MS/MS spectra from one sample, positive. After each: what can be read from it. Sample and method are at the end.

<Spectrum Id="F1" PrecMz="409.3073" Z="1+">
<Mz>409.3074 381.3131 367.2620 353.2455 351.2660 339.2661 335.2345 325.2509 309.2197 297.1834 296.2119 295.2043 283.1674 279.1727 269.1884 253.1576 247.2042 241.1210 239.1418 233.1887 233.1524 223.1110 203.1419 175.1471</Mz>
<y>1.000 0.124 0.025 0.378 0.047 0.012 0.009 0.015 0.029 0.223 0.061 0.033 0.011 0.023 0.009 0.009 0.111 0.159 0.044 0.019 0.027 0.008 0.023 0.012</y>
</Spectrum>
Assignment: Likely formula C28H40O2 ([M+H]+, ion C28H41O2+). Confidence 0.78. tR 40.7 min.
Possible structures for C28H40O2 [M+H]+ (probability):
0.32 CC(C)(C)C1=CC(=C2C=C(C(C)(C)C)C(=O)C(C(C)(C)C)=C2)C=C(C(C)(C)C)C1=O
0.07 CCCCC1=CC(=C2C=C(CCCC)C(=O)C(CCCC)=C2)C=C(CCCC)C1=O
0.06 CCC(C)C1=CC(=C2C=C(C(C)CC)C(=O)C(C(C)CC)=C2)C=C(C(C)CC)C1=O
0.03 CC(C)(C)C1=CC(=C2C=C(C(C)(C)C)C(=O)C(C(C)(C)C)=C2)C(=O)C(C(C)(C)C)=C1
0.52 something else
Peak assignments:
409.3074: C28H41O2+ precursor
381.3131: C27H41O+
367.2620: C25H35O2+
353.2455: C24H33O2+
351.2660: C25H35O+
325.2509: C23H33O+
309.2197: C22H29O+
297.1834: C20H25O2+
296.2119: C21H28O+•
295.2043: C21H27O+
279.1727: C20H23O+
247.2042: C17H27O+
241.1210: C16H17O2+
239.1418: C17H19O+
233.1887: C16H25O+
233.1524: C15H21O2+
203.1419: C14H19O+

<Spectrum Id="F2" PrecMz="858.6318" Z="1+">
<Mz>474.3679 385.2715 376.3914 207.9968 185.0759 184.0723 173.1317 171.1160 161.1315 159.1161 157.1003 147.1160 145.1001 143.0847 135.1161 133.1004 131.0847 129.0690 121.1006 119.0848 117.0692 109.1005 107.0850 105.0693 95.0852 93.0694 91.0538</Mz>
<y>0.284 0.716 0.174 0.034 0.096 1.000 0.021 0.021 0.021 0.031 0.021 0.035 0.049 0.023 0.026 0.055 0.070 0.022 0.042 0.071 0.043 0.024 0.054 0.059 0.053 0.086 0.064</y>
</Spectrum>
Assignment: Ion formula C51H89NO7P+; adduct and structure open. Likely class: Glycerophospholipids. Confidence 0.98. tR 55.9 min.
Peak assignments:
474.3679: C26H53NO4P+
385.2715: C25H37O3+
376.3914: C26H50N+
184.0723: C5H15NO4P+
145.1001: C11H13+
133.1004: C10H13+
131.0847: C10H11+
121.1006: C9H13+
119.0848: C9H11+
117.0692: C9H9+
107.0850: C8H11+
105.0693: C8H9+
95.0852: C7H11+
93.0694: C7H9+
91.0538: C7H7+

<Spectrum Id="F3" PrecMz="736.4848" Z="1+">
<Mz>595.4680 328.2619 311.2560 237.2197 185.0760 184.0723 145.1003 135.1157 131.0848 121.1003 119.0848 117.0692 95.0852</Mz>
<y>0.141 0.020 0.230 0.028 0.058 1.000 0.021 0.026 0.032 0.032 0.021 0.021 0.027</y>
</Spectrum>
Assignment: Ion formula C41H71NO8P+; adduct and structure open. Likely class: Glycerophospholipids. Confidence 1.00. tR 32.4 min.
Peak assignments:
595.4680: C39H63O4+
311.2560: C19H35O3+
184.0723: C5H15NO4P+

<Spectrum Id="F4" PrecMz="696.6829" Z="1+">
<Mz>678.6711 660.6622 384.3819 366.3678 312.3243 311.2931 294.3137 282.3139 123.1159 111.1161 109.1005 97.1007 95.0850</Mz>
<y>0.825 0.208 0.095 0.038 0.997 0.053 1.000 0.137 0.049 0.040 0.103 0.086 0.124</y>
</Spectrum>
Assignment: Likely formula C44H89NO4 ([M+H]+, ion C44H90NO4+). Likely class: Sphingolipids. Confidence 0.98. tR 61.4 min.
Peak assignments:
678.6711: C44H88NO3+
660.6622: C44H86NO2+
384.3819: C24H50NO2+
312.3243: C20H42NO+
311.2931: C20H39O2+
294.3137: C20H40N+
282.3139: C19H40N+
123.1159: C9H15+
109.1005: C8H13+
97.1007: C7H13+
95.0850: C7H11+

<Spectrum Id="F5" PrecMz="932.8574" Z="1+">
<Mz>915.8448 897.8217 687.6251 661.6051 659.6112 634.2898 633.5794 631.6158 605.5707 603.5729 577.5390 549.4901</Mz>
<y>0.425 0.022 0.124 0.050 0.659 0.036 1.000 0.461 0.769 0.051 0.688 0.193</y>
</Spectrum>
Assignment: Ion formula C59H114NO6+; adduct and structure open. Likely class: Glycerolipids. Confidence 0.98. tR 71.2 min.
Peak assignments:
687.6251: C45H83O4+
633.5794: C41H77O4+

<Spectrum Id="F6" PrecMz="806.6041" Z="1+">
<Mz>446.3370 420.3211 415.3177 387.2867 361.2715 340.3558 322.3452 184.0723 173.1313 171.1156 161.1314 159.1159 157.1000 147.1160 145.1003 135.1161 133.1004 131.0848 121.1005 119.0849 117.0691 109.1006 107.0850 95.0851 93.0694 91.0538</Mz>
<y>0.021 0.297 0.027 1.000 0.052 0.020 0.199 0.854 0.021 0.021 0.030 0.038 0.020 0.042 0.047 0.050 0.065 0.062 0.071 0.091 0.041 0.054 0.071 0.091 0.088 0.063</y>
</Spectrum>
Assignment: Ion formula C47H85NO7P+; adduct and structure open. Likely class: Glycerophospholipids. Confidence 0.99. tR 54.0 min.
Peak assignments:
420.3211: C22H47NO4P+
387.2867: C25H39O3+
361.2715: C23H37O3+
322.3452: C22H44N+
184.0723: C5H15NO4P+
147.1160: C11H15+
145.1003: C11H13+
135.1161: C10H15+
133.1004: C10H13+
131.0848: C10H11+
121.1005: C9H13+
119.0849: C9H11+
117.0691: C9H9+
109.1006: C8H13+
107.0850: C8H11+
95.0851: C7H11+
93.0694: C7H9+
91.0538: C7H7+

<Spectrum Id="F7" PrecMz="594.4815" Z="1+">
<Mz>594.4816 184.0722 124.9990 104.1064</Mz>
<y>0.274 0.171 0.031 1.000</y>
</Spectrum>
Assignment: Ion formula C32H69NO6P+; adduct and structure open. Likely class: Glycerophospholipids. Confidence 1.00. tR 36.4 min.
Peak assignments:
594.4816: C32H69NO6P+ precursor
184.0722: C5H15NO4P+
104.1064: C5H14NO+

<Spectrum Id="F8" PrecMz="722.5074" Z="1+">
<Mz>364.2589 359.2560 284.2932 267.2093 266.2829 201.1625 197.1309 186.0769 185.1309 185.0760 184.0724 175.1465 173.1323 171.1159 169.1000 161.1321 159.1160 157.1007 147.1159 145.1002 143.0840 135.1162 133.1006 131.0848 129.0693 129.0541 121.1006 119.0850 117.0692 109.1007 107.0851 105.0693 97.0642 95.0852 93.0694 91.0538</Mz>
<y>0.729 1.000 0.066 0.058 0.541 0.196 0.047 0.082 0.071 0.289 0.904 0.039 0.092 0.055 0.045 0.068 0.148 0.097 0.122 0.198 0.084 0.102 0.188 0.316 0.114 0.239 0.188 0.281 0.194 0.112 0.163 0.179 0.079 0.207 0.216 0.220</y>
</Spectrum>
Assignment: Ion formula C41H73NO7P+; adduct and structure open. Likely class: Glycerophospholipids. Confidence 1.00. tR 39.7 min.
Peak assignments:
364.2589: C18H39NO4P+
359.2560: C23H35O3+
284.2932: C18H38NO+
267.2093: C20H27+
266.2829: C18H36N+
201.1625: C15H21+
197.1309: C15H17+
185.1309: C14H17+
184.0724: C5H15NO4P+
173.1323: C13H17+
171.1159: C13H15+
169.1000: C13H13+
161.1321: C12H17+
159.1160: C12H15+
157.1007: C12H13+
147.1159: C11H15+
145.1002: C11H13+
143.0840: C11H11+
135.1162: C10H15+
133.1006: C10H13+
131.0848: C10H11+
129.0693: C10H9+
129.0541: C6H9O3+
121.1006: C9H13+
119.0850: C9H11+
117.0692: C9H9+
109.1007: C8H13+
107.0851: C8H11+
105.0693: C8H9+
97.0642: C6H9O+
95.0852: C7H11+
93.0694: C7H9+
91.0538: C7H7+

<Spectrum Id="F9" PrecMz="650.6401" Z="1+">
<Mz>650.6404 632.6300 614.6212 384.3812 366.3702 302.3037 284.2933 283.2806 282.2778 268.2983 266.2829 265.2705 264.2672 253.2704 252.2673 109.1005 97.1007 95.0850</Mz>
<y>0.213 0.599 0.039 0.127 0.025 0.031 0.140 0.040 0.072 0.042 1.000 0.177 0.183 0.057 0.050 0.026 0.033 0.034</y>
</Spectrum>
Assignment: [M+H]+ of Cer 42:1;O2, C42H83NO3. Confidence 0.92. tR 59.4 min.
Peak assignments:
650.6404: C42H84NO3+ precursor
632.6300: C42H82NO2+
384.3812: C24H50NO2+
284.2933: C18H38NO+
282.2778: C18H36NO+
268.2983: C18H38N+
266.2829: C18H36N+
264.2672: C18H34N+
252.2673: C17H34N+

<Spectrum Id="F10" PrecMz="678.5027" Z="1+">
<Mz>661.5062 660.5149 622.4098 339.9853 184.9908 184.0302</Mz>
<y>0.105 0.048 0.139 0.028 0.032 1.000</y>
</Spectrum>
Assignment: Ion formula C36H73NO8P+; adduct and structure open. Confidence 0.92. tR 36.1 min.

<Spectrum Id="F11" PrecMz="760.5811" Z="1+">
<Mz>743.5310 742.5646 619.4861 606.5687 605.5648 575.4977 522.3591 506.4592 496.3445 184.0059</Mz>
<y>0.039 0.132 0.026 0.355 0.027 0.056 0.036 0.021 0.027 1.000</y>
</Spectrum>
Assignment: Ion formula C42H83NO8P+; adduct and structure open. Likely class: Glycerophospholipids. Confidence 0.97. tR 30.2 min.

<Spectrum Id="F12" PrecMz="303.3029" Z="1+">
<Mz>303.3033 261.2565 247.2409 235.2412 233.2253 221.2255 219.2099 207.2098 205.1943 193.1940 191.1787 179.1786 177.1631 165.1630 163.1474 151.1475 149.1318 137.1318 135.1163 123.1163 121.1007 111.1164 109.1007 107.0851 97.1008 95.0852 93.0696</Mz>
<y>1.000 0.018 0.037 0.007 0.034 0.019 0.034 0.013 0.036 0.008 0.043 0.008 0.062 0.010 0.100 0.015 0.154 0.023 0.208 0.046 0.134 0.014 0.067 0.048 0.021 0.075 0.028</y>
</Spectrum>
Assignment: Ion formula C22H39+; adduct and structure open. Confidence 1.00. tR 29.1 min.
Peak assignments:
303.3033: C22H39+ precursor
261.2565: C19H33+
247.2409: C18H31+
233.2253: C17H29+
221.2255: C16H29+
219.2099: C16H27+
207.2098: C15H27+
205.1943: C15H25+
191.1787: C14H23+
177.1631: C13H21+
165.1630: C12H21+
163.1474: C12H19+
151.1475: C11H19+
149.1318: C11H17+
137.1318: C10H17+
135.1163: C10H15+
123.1163: C9H15+
121.1007: C9H13+
111.1164: C8H15+
109.1007: C8H13+
107.0851: C8H11+
97.1008: C7H13+
95.0852: C7H11+
93.0696: C7H9+

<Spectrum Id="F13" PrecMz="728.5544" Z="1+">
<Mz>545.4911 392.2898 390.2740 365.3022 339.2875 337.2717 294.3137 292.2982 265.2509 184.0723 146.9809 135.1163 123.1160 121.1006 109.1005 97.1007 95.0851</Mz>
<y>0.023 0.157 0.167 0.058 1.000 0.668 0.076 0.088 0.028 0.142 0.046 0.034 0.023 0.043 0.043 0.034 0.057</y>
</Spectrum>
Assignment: Likely formula C41H78NO7P ([M+H]+, ion C41H79NO7P+). Likely class: Glycerophospholipids. Confidence 0.99. tR 52.3 min.
Peak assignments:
392.2898: C20H43NO4P+
390.2740: C20H41NO4P+
365.3022: C23H41O3+
339.2875: C21H39O3+
337.2717: C21H37O3+
294.3137: C20H40N+
292.2982: C20H38N+
184.0723: C5H15NO4P+
121.1006: C9H13+
109.1005: C8H13+
95.0851: C7H11+

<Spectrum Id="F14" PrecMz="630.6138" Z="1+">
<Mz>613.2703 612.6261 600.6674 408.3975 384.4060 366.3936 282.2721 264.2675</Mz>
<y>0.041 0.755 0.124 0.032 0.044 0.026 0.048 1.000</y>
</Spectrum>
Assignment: Fragments are those of a ceramide. Mass fits Cer 18:1;O2/24:1, C42H81NO3, as [M+H-H2O]+. tR 57.4 min.
Peak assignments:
264.2675: C18H34N+

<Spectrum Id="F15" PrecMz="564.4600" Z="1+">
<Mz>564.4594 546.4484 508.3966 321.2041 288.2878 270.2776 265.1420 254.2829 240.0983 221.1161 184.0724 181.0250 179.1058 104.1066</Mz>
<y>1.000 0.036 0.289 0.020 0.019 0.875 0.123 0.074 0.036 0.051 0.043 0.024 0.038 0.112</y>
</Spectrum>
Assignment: C34H62NO5+ fits the precursor and fragments; [M+H]+ of C34H61NO5. Structure not assigned. tR 30.7 min.
Peak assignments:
564.4594: C34H62NO5+ precursor
546.4484: C34H60NO4+
508.3966: C30H54NO5+
270.2776: C17H36NO+
265.1420: C15H21O4+
254.2829: C17H36N+
221.1161: C13H17O3+
179.1058: C11H15O2+
104.1066: C5H14NO+

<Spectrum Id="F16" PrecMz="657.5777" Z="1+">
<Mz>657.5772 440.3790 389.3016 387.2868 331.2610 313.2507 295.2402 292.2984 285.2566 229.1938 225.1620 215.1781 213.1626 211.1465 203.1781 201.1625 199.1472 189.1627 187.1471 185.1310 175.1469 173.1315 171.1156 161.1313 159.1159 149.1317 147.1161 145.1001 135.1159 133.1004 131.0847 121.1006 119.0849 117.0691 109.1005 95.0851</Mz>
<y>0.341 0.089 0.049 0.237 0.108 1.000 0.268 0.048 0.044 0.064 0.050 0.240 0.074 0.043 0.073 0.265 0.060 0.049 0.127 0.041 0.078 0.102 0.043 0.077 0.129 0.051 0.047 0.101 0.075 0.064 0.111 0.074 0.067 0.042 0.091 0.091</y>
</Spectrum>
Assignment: Ion formula C43H77O4+; adduct and structure open. Likely class: Glycerolipids. Confidence 1.00. tR 57.5 min.
Peak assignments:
657.5772: C43H77O4+ precursor
389.3016: C25H41O3+
387.2868: C25H39O3+
331.2610: C22H35O2+
313.2507: C22H33O+
295.2402: C22H31+
285.2566: C21H33+
229.1938: C17H25+
225.1620: C17H21+
215.1781: C16H23+
213.1626: C16H21+
211.1465: C16H19+
203.1781: C15H23+
201.1625: C15H21+
199.1472: C15H19+
189.1627: C14H21+
187.1471: C14H19+
185.1310: C14H17+
175.1469: C13H19+
173.1315: C13H17+
171.1156: C13H15+
161.1313: C12H17+
159.1159: C12H15+
149.1317: C11H17+
147.1161: C11H15+
145.1001: C11H13+
135.1159: C10H15+
133.1004: C10H13+
131.0847: C10H11+
121.1006: C9H13+
119.0849: C9H11+
117.0691: C9H9+
109.1005: C8H13+
95.0851: C7H11+

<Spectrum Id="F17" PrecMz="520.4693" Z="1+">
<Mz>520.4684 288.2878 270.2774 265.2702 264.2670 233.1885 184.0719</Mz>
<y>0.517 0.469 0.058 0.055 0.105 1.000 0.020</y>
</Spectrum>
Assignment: Best formula C33H61NO3 as [M+H]+; not identified further. tR 32.2 min.
Peak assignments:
520.4684: C33H62NO3+ precursor
288.2878: C17H38NO2+
270.2774: C17H36NO+
264.2670: C18H34N+
233.1885: C16H25O+

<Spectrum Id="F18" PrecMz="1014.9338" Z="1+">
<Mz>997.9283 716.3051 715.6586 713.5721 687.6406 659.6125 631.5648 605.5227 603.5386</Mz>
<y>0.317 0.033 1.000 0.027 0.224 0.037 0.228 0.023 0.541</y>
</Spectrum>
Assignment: Ion formula C65H124NO6+; adduct and structure open. Likely class: Glycerolipids. Confidence 0.99. tR 73.3 min.
Peak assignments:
715.6586: C47H87O4+
631.5648: C41H75O4+

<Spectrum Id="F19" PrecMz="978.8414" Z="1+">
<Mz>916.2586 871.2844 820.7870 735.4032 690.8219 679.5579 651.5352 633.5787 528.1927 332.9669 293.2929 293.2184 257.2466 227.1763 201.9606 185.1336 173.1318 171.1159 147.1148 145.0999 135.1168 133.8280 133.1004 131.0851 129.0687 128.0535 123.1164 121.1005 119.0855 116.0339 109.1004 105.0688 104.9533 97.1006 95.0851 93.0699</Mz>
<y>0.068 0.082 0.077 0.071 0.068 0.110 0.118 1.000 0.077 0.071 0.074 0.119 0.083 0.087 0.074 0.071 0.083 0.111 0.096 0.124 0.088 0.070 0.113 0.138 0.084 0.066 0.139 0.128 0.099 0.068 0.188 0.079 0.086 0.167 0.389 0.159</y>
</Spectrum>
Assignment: Likely formula C63H108O6 ([M+NH4]+, ion C63H112NO6+). Likely class: Glycerolipids. Confidence 0.92. tR 69.7 min.
Peak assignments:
820.7870: C56H102NO2+
633.5787: C41H77O4+
257.2466: C16H33O2+
173.1318: C13H17+
171.1159: C13H15+
145.0999: C11H13+
135.1168: C10H15+
133.1004: C10H13+
131.0851: C10H11+
129.0687: C10H9+
123.1164: C9H15+
121.1005: C9H13+
119.0855: C9H11+
109.1004: C8H13+
105.0688: C8H9+
97.1006: C7H13+
95.0851: C7H11+
93.0699: C7H9+

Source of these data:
Sample origin: Homo sapiens
Acquired on: LTQ Orbitrap Velos
Preparation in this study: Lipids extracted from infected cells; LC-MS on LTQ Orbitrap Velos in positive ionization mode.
Treatment: mock infection
Strain: 2B4
Material: cells
Time: 36 h post-infection
Dose: MOI 5
Method: lipidomics, positive ionization, LTQ Orbitrap Velos
Project: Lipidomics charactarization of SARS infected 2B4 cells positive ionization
Keywords: proteomics
MassIVE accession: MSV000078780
